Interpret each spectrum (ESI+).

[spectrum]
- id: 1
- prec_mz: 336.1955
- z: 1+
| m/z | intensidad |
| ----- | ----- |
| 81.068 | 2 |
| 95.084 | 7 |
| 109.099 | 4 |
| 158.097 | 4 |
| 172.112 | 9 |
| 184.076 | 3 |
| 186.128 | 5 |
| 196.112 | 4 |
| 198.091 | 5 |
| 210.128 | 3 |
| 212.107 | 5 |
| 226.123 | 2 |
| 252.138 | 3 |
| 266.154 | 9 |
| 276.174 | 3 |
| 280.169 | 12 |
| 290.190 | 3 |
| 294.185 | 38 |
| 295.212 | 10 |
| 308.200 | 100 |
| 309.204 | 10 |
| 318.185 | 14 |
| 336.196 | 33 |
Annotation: The ion is C22H26NO2+. RT 259 s.
Peak assignments: m/z 158.097 C11H12N+; m/z 172.112 C12H14N+; m/z 186.128 C13H16N+; m/z 198.091 C13H12NO+; m/z 212.107 C14H14NO+; m/z 266.154 C18H20NO+ loss of C4H6O; m/z 280.169 C19H22NO+ loss of C3H4O; m/z 294.185 C20H24NO+ loss of C2H2O; m/z 308.200 C21H26NO+ loss of CO; m/z 318.185 C22H24NO+ loss of H2O; m/z 336.196 C22H26NO2+ (precursor)

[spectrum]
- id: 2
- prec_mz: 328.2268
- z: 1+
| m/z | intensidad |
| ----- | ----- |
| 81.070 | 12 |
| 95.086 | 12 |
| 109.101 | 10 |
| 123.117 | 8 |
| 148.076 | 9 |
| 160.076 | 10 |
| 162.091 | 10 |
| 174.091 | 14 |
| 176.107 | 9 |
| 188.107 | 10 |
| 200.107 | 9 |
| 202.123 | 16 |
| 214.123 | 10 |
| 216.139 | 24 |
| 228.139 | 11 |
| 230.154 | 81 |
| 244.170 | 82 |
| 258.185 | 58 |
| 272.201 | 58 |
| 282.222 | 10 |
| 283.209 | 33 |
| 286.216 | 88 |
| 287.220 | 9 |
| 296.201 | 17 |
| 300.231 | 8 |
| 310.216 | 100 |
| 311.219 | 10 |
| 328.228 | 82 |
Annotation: The ion is C21H30NO2+. RT 260 s.
Peak assignments: m/z 81.070 C6H9+; m/z 95.086 C7H11+; m/z 109.101 C8H13+; m/z 123.117 C9H15+; m/z 148.076 C9H10NO+; m/z 160.076 C10H10NO+; m/z 162.091 C10H12NO+; m/z 174.091 C11H12NO+; m/z 176.107 C11H14NO+; m/z 188.107 C12H14NO+; m/z 200.107 C13H14NO+; m/z 202.123 C13H16NO+; m/z 214.123 C14H16NO+; m/z 216.139 C14H18NO+; m/z 228.139 C15H18NO+; m/z 230.154 C15H20NO+ loss of C6H10O; m/z 244.170 C16H22NO+ loss of C5H8O; m/z 258.185 C17H24NO+ loss of C4H6O; m/z 272.201 C18H26NO+ loss of C3H4O; m/z 282.222 C20H28N+ loss of CH2O2; m/z 286.216 C19H28NO+ loss of C2H2O; m/z 296.201 C20H26NO+ loss of CH4O; m/z 310.216 C21H28NO+ loss of H2O; m/z 328.228 C21H30NO2+ (precursor)

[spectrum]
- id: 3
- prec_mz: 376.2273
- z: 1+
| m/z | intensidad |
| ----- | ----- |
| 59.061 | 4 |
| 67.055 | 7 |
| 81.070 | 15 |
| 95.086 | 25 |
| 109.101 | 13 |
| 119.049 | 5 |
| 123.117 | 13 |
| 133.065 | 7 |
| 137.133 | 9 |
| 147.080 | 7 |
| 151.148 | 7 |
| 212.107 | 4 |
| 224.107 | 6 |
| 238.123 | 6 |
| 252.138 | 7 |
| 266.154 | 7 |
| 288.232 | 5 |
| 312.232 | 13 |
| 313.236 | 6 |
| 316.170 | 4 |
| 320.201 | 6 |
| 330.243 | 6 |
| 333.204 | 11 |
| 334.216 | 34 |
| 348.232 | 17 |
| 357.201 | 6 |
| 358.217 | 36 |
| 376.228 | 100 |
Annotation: The ion is C25H30NO2+. RT 261 s.
Peak assignments: m/z 67.055 C5H7+; m/z 81.070 C6H9+; m/z 95.086 C7H11+; m/z 109.101 C8H13+; m/z 119.049 C8H7O+; m/z 123.117 C9H15+; m/z 133.065 C9H9O+; m/z 137.133 C10H17+; m/z 147.080 C10H11O+; m/z 151.148 C11H19+; m/z 212.107 C14H14NO+; m/z 224.107 C15H14NO+; m/z 238.123 C16H16NO+; m/z 252.138 C17H18NO+; m/z 266.154 C18H20NO+; m/z 316.170 C22H22NO+ loss of C3H8O; m/z 320.201 C22H26NO+ loss of C3H4O; m/z 334.216 C23H28NO+ loss of C2H2O; m/z 348.232 C24H30NO+ loss of CO; m/z 358.217 C25H28NO+ loss of H2O; m/z 376.228 C25H30NO2+ (precursor)

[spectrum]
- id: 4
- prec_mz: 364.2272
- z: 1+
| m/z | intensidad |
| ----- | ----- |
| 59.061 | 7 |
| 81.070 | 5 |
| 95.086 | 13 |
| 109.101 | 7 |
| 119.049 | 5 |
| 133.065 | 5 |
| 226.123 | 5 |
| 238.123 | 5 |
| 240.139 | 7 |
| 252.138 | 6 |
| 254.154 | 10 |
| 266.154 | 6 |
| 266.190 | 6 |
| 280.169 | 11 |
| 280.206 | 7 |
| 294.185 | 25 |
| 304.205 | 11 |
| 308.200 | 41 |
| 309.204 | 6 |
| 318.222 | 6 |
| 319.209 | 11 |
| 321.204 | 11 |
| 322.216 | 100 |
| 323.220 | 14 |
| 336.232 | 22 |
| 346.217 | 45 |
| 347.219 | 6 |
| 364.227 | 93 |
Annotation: The ion is C24H30NO2+. RT 264 s.
Peak assignments: m/z 81.070 C6H9+; m/z 95.086 C7H11+; m/z 109.101 C8H13+; m/z 119.049 C8H7O+; m/z 133.065 C9H9O+; m/z 226.123 C15H16NO+; m/z 238.123 C16H16NO+; m/z 240.139 C16H18NO+; m/z 252.138 C17H18NO+; m/z 254.154 C17H20NO+; m/z 266.154 C18H20NO+ loss of C6H10O; m/z 266.190 C19H24N+ loss of C5H6O2; m/z 280.169 C19H22NO+ loss of C5H8O; m/z 280.206 C20H26N+ loss of C4H4O2; m/z 294.185 C20H24NO+ loss of C4H6O; m/z 304.205 C22H26N+ loss of C2H4O2; m/z 308.200 C21H26NO+ loss of C3H4O; m/z 318.222 C23H28N+ loss of CH2O2; m/z 322.216 C22H28NO+ loss of C2H2O; m/z 336.232 C23H30NO+ loss of CO; m/z 346.217 C24H28NO+ loss of H2O; m/z 364.227 C24H30NO2+ (precursor)

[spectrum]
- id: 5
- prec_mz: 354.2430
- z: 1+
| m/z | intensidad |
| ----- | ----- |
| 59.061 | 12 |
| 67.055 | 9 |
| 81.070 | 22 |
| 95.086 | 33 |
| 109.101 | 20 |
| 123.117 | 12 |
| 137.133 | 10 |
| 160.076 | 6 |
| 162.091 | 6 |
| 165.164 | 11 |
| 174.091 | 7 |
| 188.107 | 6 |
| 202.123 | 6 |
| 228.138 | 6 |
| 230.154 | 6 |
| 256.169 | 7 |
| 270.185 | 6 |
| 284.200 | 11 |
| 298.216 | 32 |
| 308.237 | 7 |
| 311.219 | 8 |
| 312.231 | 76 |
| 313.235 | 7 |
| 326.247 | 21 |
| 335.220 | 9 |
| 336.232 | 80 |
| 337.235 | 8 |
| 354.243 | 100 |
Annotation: The ion is C23H32NO2+. RT 266 s.
Peak assignments: m/z 67.055 C5H7+; m/z 81.070 C6H9+; m/z 95.086 C7H11+; m/z 109.101 C8H13+; m/z 123.117 C9H15+; m/z 137.133 C10H17+; m/z 160.076 C10H10NO+; m/z 162.091 C10H12NO+; m/z 165.164 C12H21+; m/z 174.091 C11H12NO+; m/z 188.107 C12H14NO+; m/z 202.123 C13H16NO+; m/z 228.138 C15H18NO+; m/z 230.154 C15H20NO+; m/z 256.169 C17H22NO+ loss of C6H10O; m/z 270.185 C18H24NO+ loss of C5H8O; m/z 284.200 C19H26NO+ loss of C4H6O; m/z 298.216 C20H28NO+ loss of C3H4O; m/z 308.237 C22H30N+ loss of CH2O2; m/z 312.231 C21H30NO+ loss of C2H2O; m/z 326.247 C22H32NO+ loss of CO; m/z 336.232 C23H30NO+ loss of H2O; m/z 354.243 C23H32NO2+ (precursor)

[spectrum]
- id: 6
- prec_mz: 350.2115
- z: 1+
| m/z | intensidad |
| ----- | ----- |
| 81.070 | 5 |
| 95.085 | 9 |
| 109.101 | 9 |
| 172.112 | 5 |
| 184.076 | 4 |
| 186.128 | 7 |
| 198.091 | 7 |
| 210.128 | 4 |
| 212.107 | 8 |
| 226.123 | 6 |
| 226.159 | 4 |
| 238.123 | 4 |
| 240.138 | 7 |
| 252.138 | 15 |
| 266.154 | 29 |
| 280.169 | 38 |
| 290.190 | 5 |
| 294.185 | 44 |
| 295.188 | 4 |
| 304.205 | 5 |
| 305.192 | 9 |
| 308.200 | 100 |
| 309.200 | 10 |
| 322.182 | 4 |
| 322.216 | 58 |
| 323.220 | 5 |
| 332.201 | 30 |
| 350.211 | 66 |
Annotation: The ion is C23H28NO2+. RT 267 s.
Peak assignments: m/z 81.070 C6H9+; m/z 95.085 C7H11+; m/z 109.101 C8H13+; m/z 172.112 C12H14N+; m/z 184.076 C12H10NO+; m/z 186.128 C13H16N+; m/z 198.091 C13H12NO+; m/z 210.128 C15H16N+; m/z 212.107 C14H14NO+; m/z 226.123 C15H16NO+; m/z 226.159 C16H20N+; m/z 238.123 C16H16NO+; m/z 240.138 C16H18NO+; m/z 252.138 C17H18NO+ loss of C6H10O; m/z 266.154 C18H20NO+ loss of C5H8O; m/z 280.169 C19H22NO+ loss of C4H6O; m/z 290.190 C21H24N+ loss of C2H4O2; m/z 294.185 C20H24NO+ loss of C3H4O; m/z 304.205 C22H26N+ loss of CH2O2; m/z 308.200 C21H26NO+ loss of C2H2O; m/z 322.216 C22H28NO+ loss of CO; m/z 332.201 C23H26NO+ loss of H2O; m/z 350.211 C23H28NO2+ (precursor)

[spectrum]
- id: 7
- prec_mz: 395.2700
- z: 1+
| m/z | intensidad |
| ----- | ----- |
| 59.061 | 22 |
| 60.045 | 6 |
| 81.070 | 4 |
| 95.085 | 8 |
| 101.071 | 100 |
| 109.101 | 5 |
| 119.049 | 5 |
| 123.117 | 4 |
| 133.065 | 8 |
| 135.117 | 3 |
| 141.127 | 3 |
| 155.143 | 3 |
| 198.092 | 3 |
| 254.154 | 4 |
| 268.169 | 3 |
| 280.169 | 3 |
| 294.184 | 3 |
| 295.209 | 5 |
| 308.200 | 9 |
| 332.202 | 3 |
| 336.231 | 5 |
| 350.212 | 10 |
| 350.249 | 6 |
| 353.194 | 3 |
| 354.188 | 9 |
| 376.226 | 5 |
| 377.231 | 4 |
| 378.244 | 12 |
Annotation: The ion is C25H35N2O2+. This ion alone may not settle the call. RT 268 s.
Peak assignments: m/z 59.061 C2H7N2+; m/z 60.045 C2H6NO+; m/z 81.070 C6H9+; m/z 95.085 C7H11+; m/z 101.071 C4H9N2O+; m/z 109.101 C8H13+; m/z 119.049 C8H7O+; m/z 123.117 C9H15+; m/z 133.065 C9H9O+; m/z 308.200 C21H26NO+ loss of C4H9NO; m/z 336.231 C23H30NO+ loss of C2H5NO; m/z 350.212 C23H28NO2+ loss of C2H7N; m/z 350.249 C24H32NO+ loss of CH3NO; m/z 378.244 C25H32NO2+ loss of NH3

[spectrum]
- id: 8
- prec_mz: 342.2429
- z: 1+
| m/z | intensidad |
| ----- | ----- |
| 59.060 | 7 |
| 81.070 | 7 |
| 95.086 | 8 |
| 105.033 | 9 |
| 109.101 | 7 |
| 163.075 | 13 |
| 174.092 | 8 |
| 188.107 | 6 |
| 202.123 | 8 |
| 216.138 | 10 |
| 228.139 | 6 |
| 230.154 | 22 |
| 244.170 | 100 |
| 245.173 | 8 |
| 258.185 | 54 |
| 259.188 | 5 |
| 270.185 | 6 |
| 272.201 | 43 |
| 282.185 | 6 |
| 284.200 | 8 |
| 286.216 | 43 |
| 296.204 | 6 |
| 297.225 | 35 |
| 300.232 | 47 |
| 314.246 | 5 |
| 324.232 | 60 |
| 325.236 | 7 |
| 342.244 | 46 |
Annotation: The ion is C22H32NO2+. RT 272 s.
Peak assignments: m/z 81.070 C6H9+; m/z 95.086 C7H11+; m/z 105.033 C7H5O+; m/z 109.101 C8H13+; m/z 163.075 C10H11O2+; m/z 174.092 C11H12NO+; m/z 188.107 C12H14NO+; m/z 202.123 C13H16NO+; m/z 216.138 C14H18NO+; m/z 228.139 C15H18NO+; m/z 230.154 C15H20NO+; m/z 244.170 C16H22NO+ loss of C6H10O; m/z 258.185 C17H24NO+ loss of C5H8O; m/z 270.185 C18H24NO+ loss of C4H8O; m/z 272.201 C18H26NO+ loss of C4H6O; m/z 282.185 C19H24NO+ loss of C3H8O; m/z 284.200 C19H26NO+ loss of C3H6O; m/z 286.216 C19H28NO+ loss of C3H4O; m/z 300.232 C20H30NO+ loss of C2H2O; m/z 324.232 C22H30NO+ loss of H2O; m/z 342.244 C22H32NO2+ (precursor)

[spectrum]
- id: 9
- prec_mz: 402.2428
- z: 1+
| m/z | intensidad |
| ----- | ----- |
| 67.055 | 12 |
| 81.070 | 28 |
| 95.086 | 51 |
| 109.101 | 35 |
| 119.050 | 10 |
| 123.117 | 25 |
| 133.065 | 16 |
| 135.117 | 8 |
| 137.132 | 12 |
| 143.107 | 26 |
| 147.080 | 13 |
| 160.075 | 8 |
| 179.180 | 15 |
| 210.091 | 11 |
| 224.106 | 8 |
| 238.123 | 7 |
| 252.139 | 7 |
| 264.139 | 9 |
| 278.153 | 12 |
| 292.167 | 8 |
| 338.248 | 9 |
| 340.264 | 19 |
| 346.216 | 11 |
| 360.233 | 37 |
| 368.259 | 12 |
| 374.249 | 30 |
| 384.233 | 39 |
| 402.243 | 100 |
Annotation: Ion formula probably C27H32NO2+. RT 281 s.
Peak assignments: m/z 67.055 C5H7+; m/z 81.070 C6H9+; m/z 95.086 C7H11+; m/z 109.101 C8H13+; m/z 119.050 C8H7O+; m/z 123.117 C9H15+; m/z 133.065 C9H9O+; m/z 135.117 C10H15+; m/z 137.132 C10H17+; m/z 143.107 C8H15O2+; m/z 147.080 C10H11O+; m/z 160.075 C10H10NO+; m/z 179.180 C13H23+; m/z 210.091 C14H12NO+; m/z 224.106 C15H14NO+; m/z 238.123 C16H16NO+; m/z 252.139 C17H18NO+; m/z 264.139 C18H18NO+; m/z 278.153 C19H20NO+; m/z 346.216 C24H28NO+ loss of C3H4O; m/z 360.233 C25H30NO+ loss of C2H2O; m/z 374.249 C26H32NO+ loss of CO; m/z 384.233 C27H30NO+ loss of H2O; m/z 402.243 C27H32NO2+ (precursor)

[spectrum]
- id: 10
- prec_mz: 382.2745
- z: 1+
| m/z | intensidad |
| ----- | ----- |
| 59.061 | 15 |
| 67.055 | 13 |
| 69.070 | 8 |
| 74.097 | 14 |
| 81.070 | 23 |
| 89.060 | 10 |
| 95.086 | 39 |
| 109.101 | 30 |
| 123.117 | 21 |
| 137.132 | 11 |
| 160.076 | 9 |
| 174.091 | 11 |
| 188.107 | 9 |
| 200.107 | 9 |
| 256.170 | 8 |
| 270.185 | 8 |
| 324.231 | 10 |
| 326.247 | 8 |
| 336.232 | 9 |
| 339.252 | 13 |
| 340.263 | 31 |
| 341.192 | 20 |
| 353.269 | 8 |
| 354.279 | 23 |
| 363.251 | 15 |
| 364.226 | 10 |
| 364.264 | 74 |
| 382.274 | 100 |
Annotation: The ion is C25H36NO2+. RT 285 s.
Peak assignments: m/z 67.055 C5H7+; m/z 69.070 C5H9+; m/z 74.097 C4H12N+; m/z 81.070 C6H9+; m/z 95.086 C7H11+; m/z 109.101 C8H13+; m/z 123.117 C9H15+; m/z 137.132 C10H17+; m/z 160.076 C10H10NO+; m/z 174.091 C11H12NO+; m/z 188.107 C12H14NO+; m/z 200.107 C13H14NO+; m/z 256.170 C17H22NO+; m/z 270.185 C18H24NO+; m/z 324.231 C22H30NO+ loss of C3H6O; m/z 326.247 C22H32NO+ loss of C3H4O; m/z 336.232 C23H30NO+ loss of C2H6O; m/z 340.263 C23H34NO+ loss of C2H2O; m/z 354.279 C24H36NO+ loss of CO; m/z 364.264 C25H34NO+ loss of H2O; m/z 382.274 C25H36NO2+ (precursor)

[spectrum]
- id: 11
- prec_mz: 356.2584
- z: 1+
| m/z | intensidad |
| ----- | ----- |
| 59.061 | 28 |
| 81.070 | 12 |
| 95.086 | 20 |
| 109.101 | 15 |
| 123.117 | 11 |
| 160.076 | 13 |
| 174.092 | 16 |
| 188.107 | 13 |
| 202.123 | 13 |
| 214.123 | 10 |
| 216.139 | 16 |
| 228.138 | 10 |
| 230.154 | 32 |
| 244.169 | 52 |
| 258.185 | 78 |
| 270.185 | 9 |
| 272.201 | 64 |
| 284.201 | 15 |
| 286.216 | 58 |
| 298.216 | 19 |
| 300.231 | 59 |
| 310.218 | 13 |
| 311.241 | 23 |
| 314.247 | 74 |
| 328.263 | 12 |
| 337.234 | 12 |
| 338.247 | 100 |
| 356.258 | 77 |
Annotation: Ion C23H34NO2+, likely [M+H]+ of C23H33NO2; structure open. RT 285 s.
Peak assignments: m/z 81.070 C6H9+; m/z 95.086 C7H11+; m/z 109.101 C8H13+; m/z 123.117 C9H15+; m/z 160.076 C10H10NO+; m/z 174.092 C11H12NO+; m/z 188.107 C12H14NO+; m/z 202.123 C13H16NO+; m/z 214.123 C14H16NO+; m/z 216.139 C14H18NO+; m/z 228.138 C15H18NO+; m/z 230.154 C15H20NO+; m/z 244.169 C16H22NO+; m/z 258.185 C17H24NO+ loss of C6H10O; m/z 270.185 C18H24NO+ loss of C5H10O; m/z 272.201 C18H26NO+ loss of C5H8O; m/z 284.201 C19H26NO+ loss of C4H8O; m/z 286.216 C19H28NO+ loss of C4H6O; m/z 298.216 C20H28NO+ loss of C3H6O; m/z 300.231 C20H30NO+ loss of C3H4O; m/z 314.247 C21H32NO+ loss of C2H2O; m/z 328.263 C22H34NO+ loss of CO; m/z 338.247 C23H32NO+ loss of H2O; m/z 356.258 C23H34NO2+ (precursor)

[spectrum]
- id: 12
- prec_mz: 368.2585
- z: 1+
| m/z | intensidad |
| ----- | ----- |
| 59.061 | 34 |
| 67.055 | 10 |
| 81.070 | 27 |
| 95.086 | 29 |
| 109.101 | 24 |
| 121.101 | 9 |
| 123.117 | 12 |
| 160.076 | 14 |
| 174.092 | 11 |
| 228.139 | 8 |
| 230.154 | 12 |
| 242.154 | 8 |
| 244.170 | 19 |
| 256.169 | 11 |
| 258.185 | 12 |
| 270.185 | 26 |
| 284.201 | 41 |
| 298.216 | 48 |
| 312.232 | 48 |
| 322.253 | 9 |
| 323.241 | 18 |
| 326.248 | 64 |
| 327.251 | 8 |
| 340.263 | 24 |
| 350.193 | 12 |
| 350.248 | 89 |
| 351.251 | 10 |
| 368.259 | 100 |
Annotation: Ion formula probably C24H34NO2+. RT 289 s.
Peak assignments: m/z 67.055 C5H7+; m/z 81.070 C6H9+; m/z 95.086 C7H11+; m/z 109.101 C8H13+; m/z 121.101 C9H13+; m/z 123.117 C9H15+; m/z 160.076 C10H10NO+; m/z 174.092 C11H12NO+; m/z 228.139 C15H18NO+; m/z 230.154 C15H20NO+; m/z 242.154 C16H20NO+; m/z 244.170 C16H22NO+; m/z 256.169 C17H22NO+; m/z 258.185 C17H24NO+; m/z 270.185 C18H24NO+ loss of C6H10O; m/z 284.201 C19H26NO+ loss of C5H8O; m/z 298.216 C20H28NO+ loss of C4H6O; m/z 312.232 C21H30NO+ loss of C3H4O; m/z 322.253 C23H32N+ loss of CH2O2; m/z 326.248 C22H32NO+ loss of C2H2O; m/z 340.263 C23H34NO+ loss of CO; m/z 350.248 C24H32NO+ loss of H2O; m/z 368.259 C24H34NO2+ (precursor)

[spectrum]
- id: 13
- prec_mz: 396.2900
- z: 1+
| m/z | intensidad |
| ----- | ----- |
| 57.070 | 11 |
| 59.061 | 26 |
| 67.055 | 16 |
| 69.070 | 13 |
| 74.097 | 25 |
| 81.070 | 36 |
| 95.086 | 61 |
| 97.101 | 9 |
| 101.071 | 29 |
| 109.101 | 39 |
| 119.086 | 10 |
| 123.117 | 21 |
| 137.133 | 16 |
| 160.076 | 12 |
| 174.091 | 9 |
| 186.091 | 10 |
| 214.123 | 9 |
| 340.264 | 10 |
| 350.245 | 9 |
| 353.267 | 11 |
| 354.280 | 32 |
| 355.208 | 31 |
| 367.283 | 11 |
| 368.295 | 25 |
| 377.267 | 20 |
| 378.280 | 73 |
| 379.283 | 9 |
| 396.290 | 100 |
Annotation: Ion formula probably C26H38NO2+. RT 299 s.
Peak assignments: m/z 57.070 C4H9+; m/z 67.055 C5H7+; m/z 69.070 C5H9+; m/z 74.097 C4H12N+; m/z 81.070 C6H9+; m/z 95.086 C7H11+; m/z 97.101 C7H13+; m/z 109.101 C8H13+; m/z 119.086 C9H11+; m/z 123.117 C9H15+; m/z 137.133 C10H17+; m/z 160.076 C10H10NO+; m/z 174.091 C11H12NO+; m/z 186.091 C12H12NO+; m/z 214.123 C14H16NO+; m/z 340.264 C23H34NO+ loss of C3H4O; m/z 354.280 C24H36NO+ loss of C2H2O; m/z 368.295 C25H38NO+ loss of CO; m/z 378.280 C26H36NO+ loss of H2O; m/z 396.290 C26H38NO2+ (precursor)

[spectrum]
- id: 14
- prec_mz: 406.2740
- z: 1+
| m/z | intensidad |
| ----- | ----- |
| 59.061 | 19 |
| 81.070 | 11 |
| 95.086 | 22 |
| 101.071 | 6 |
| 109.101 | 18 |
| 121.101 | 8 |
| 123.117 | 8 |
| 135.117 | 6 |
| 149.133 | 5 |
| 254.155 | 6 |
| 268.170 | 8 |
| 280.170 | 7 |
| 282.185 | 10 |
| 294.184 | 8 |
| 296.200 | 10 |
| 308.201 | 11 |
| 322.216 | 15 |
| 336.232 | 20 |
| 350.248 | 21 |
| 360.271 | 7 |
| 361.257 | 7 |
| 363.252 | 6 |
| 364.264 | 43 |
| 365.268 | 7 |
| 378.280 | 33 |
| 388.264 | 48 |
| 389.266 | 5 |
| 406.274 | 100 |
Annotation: Ion formula probably C27H36NO2+. RT 305 s.
Peak assignments: m/z 81.070 C6H9+; m/z 95.086 C7H11+; m/z 109.101 C8H13+; m/z 121.101 C9H13+; m/z 123.117 C9H15+; m/z 135.117 C10H15+; m/z 149.133 C11H17+; m/z 254.155 C17H20NO+; m/z 268.170 C18H22NO+; m/z 280.170 C19H22NO+; m/z 282.185 C19H24NO+; m/z 294.184 C20H24NO+; m/z 296.200 C20H26NO+; m/z 308.201 C21H26NO+ loss of C6H10O; m/z 322.216 C22H28NO+ loss of C5H8O; m/z 336.232 C23H30NO+ loss of C4H6O; m/z 350.248 C24H32NO+ loss of C3H4O; m/z 364.264 C25H34NO+ loss of C2H2O; m/z 378.280 C26H36NO+ loss of CO; m/z 388.264 C27H34NO+ loss of H2O; m/z 406.274 C27H36NO2+ (precursor)

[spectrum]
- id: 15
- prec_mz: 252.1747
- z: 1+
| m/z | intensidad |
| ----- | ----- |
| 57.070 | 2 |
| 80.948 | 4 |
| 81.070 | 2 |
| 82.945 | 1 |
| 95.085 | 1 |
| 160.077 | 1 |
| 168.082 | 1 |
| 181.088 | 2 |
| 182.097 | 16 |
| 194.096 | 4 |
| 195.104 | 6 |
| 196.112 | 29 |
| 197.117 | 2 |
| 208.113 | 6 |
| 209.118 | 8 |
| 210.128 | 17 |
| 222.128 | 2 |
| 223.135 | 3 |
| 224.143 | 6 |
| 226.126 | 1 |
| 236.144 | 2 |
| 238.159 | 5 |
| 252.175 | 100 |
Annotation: Ion C18H22N+, likely [M+H]+ of C18H21N; structure open. RT 315 s.
Peak assignments: m/z 57.070 C4H9+; m/z 81.070 C6H9+; m/z 95.085 C7H11+; m/z 168.082 C12H10N+ loss of C6H12; m/z 182.097 C13H12N+ loss of C5H10; m/z 194.096 C14H12N+ loss of C4H10; m/z 195.104 C14H13N+•; m/z 196.112 C14H14N+ loss of C4H8; m/z 208.113 C15H14N+ loss of C3H8; m/z 210.128 C15H16N+ loss of C3H6; m/z 222.128 C16H16N+ loss of C2H6; m/z 224.143 C16H18N+ loss of C2H4; m/z 236.144 C17H18N+ loss of CH4; m/z 238.159 C17H20N+ loss of CH2; m/z 252.175 C18H22N+ (precursor)

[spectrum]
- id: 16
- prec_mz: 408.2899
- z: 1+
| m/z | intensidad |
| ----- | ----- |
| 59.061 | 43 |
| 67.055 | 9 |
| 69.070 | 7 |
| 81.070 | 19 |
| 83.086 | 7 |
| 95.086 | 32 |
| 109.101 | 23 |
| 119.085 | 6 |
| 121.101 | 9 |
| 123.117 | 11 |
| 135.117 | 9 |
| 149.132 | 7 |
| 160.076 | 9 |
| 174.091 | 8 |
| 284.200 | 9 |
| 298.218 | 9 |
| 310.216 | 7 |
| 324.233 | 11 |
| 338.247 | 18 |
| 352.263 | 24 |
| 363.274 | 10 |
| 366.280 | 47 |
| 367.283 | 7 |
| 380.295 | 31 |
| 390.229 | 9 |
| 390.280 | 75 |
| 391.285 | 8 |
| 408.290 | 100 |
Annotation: The ion is C27H38NO2+. RT 316 s.
Peak assignments: m/z 67.055 C5H7+; m/z 69.070 C5H9+; m/z 81.070 C6H9+; m/z 83.086 C6H11+; m/z 95.086 C7H11+; m/z 109.101 C8H13+; m/z 119.085 C9H11+; m/z 121.101 C9H13+; m/z 123.117 C9H15+; m/z 135.117 C10H15+; m/z 149.132 C11H17+; m/z 160.076 C10H10NO+; m/z 174.091 C11H12NO+; m/z 284.200 C19H26NO+; m/z 298.218 C20H28NO+; m/z 310.216 C21H28NO+ loss of C6H10O; m/z 324.233 C22H30NO+ loss of C5H8O; m/z 338.247 C23H32NO+ loss of C4H6O; m/z 352.263 C24H34NO+ loss of C3H4O; m/z 366.280 C25H36NO+ loss of C2H2O; m/z 380.295 C26H38NO+ loss of CO; m/z 390.280 C27H36NO+ loss of H2O; m/z 408.290 C27H38NO2+ (precursor)

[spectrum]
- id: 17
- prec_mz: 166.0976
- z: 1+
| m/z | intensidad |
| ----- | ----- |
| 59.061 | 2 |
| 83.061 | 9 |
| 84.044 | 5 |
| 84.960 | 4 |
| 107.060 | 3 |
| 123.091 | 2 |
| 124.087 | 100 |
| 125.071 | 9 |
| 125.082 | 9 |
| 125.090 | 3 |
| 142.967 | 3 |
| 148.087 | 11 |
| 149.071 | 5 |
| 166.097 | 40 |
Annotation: Ion C8H12N3O+, likely [M+H]+ of C8H11N3O; structure open. RT 321 s.
Ranked candidates for C8H11N3O [M+H]+: 9% N-(2,5-dimethylpyrimidin-4-yl)acetamide, CC(=O)Nc1nc(C)ncc1C (in silico); 4% CC(=O)Nc1cnc(C)nc1C (in silico); 4% CC(=O)Nc1nc(C)cnc1C (in silico); 83% not listed
Peak assignments: m/z 83.061 C4H7N2+ loss of C4H5NO; m/z 84.044 C4H6NO+ loss of C4H6N2; m/z 124.087 C6H10N3+ loss of C2H2O; m/z 125.071 C6H9N2O+ loss of C2H3N; m/z 148.087 C8H10N3+ loss of H2O; m/z 149.071 C8H9N2O+ loss of NH3; m/z 166.097 C8H12N3O+ (precursor)

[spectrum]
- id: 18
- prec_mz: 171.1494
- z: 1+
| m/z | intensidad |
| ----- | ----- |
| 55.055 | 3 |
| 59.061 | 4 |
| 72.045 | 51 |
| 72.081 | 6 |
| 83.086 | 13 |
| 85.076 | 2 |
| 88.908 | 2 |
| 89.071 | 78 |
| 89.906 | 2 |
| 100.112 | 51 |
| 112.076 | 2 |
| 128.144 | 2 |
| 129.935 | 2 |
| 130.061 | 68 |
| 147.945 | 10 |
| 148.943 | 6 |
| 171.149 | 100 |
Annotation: Ion C9H19N2O+, likely [M+H]+ of C9H18N2O; structure open. RT 332 s.
Peak assignments: m/z 59.061 C2H7N2+; m/z 72.045 C3H6NO+ loss of C6H13N; m/z 72.081 C4H10N+ loss of C5H9NO; m/z 83.086 C6H11+ loss of C3H8N2O; m/z 89.071 C3H9N2O+ loss of C6H10; m/z 100.112 C6H14N+ loss of C3H5NO; m/z 171.149 C9H19N2O+ (precursor)

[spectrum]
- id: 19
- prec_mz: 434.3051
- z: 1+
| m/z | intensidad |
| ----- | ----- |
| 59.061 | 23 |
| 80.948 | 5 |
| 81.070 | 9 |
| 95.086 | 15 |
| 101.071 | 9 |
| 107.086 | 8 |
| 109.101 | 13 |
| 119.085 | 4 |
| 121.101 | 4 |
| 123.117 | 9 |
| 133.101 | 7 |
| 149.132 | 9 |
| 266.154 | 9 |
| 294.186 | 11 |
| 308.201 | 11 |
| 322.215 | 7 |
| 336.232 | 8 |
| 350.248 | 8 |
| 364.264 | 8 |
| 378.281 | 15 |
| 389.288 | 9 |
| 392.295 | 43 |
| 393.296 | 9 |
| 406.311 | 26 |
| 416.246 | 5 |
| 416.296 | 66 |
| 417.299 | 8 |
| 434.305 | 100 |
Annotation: Ion formula probably C29H40NO2+. RT 336 s.
Peak assignments: m/z 81.070 C6H9+; m/z 95.086 C7H11+; m/z 107.086 C8H11+; m/z 109.101 C8H13+; m/z 119.085 C9H11+; m/z 121.101 C9H13+; m/z 123.117 C9H15+; m/z 133.101 C10H13+; m/z 149.132 C11H17+; m/z 266.154 C18H20NO+; m/z 294.186 C20H24NO+; m/z 308.201 C21H26NO+; m/z 336.232 C23H30NO+ loss of C6H10O; m/z 350.248 C24H32NO+ loss of C5H8O; m/z 364.264 C25H34NO+ loss of C4H6O; m/z 378.281 C26H36NO+ loss of C3H4O; m/z 392.295 C27H38NO+ loss of C2H2O; m/z 406.311 C28H40NO+ loss of CO; m/z 416.296 C29H38NO+ loss of H2O; m/z 434.305 C29H40NO2+ (precursor)

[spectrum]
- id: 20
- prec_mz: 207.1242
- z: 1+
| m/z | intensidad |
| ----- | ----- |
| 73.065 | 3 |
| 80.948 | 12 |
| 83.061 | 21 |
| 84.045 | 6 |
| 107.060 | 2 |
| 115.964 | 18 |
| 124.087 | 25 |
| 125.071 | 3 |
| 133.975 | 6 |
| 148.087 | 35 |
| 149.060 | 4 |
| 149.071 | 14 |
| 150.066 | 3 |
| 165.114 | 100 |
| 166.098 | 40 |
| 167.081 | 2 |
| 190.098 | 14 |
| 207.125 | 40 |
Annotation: The ion is C10H15N4O+. RT 348 s.
Peak assignments: m/z 83.061 C4H7N2+; m/z 84.045 C4H6NO+; m/z 124.087 C6H10N3+ loss of C4H5NO; m/z 148.087 C8H10N3+ loss of C2H5NO; m/z 149.071 C8H9N2O+ loss of C2H6N2; m/z 165.114 C8H13N4+ loss of C2H2O; m/z 166.098 C8H12N3O+ loss of C2H3N; m/z 190.098 C10H12N3O+ loss of NH3; m/z 207.125 C10H15N4O+ (precursor)

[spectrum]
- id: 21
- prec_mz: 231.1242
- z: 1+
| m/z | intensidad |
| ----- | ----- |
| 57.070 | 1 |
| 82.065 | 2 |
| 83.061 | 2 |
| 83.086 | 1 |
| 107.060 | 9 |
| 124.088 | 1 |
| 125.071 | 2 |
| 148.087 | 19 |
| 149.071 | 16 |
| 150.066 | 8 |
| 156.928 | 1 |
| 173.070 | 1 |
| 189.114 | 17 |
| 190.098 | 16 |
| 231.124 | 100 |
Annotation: The ion is C12H15N4O+. RT 348 s.
Peak assignments: m/z 57.070 C4H9+; m/z 82.065 C5H8N+; m/z 83.061 C4H7N2+; m/z 83.086 C6H11+; m/z 107.060 C6H7N2+; m/z 125.071 C6H9N2O+; m/z 148.087 C8H10N3+ loss of C4H5NO; m/z 149.071 C8H9N2O+ loss of C4H6N2; m/z 150.066 C7H8N3O+ loss of C5H7N; m/z 173.070 C10H9N2O+ loss of C2H6N2; m/z 189.114 C10H13N4+ loss of C2H2O; m/z 190.098 C10H12N3O+ loss of C2H3N; m/z 231.124 C12H15N4O+ (precursor)

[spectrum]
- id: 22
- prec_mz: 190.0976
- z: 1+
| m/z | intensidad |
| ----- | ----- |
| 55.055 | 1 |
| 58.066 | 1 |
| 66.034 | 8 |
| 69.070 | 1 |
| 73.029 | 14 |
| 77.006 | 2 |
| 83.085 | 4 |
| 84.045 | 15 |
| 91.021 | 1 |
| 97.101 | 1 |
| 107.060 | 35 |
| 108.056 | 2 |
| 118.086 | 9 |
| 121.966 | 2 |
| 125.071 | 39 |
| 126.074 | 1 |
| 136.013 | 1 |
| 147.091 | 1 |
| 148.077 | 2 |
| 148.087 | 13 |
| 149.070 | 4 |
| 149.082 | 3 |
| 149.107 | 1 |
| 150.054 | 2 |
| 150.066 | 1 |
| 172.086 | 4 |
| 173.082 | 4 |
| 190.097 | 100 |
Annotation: The ion is C10H12N3O+. RT 355 s.
Peak assignments: m/z 66.034 C4H4N+; m/z 84.045 C4H6NO+; m/z 107.060 C6H7N2+ loss of C4H5NO; m/z 108.056 C5H6N3+ loss of C5H6O; m/z 125.071 C6H9N2O+ loss of C4H3N; m/z 148.077 C9H10NO+ loss of CH2N2; m/z 148.087 C8H10N3+ loss of C2H2O; m/z 149.070 C8H9N2O+ loss of C2H3N; m/z 172.086 C10H10N3+ loss of H2O; m/z 190.097 C10H12N3O+ (precursor)

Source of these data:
Source given for the study: environmental samples
MS platform: Q Exactive
Preparation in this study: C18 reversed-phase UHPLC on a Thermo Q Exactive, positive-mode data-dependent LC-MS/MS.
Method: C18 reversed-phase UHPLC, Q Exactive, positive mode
Title: EMP 500 Metabolomics
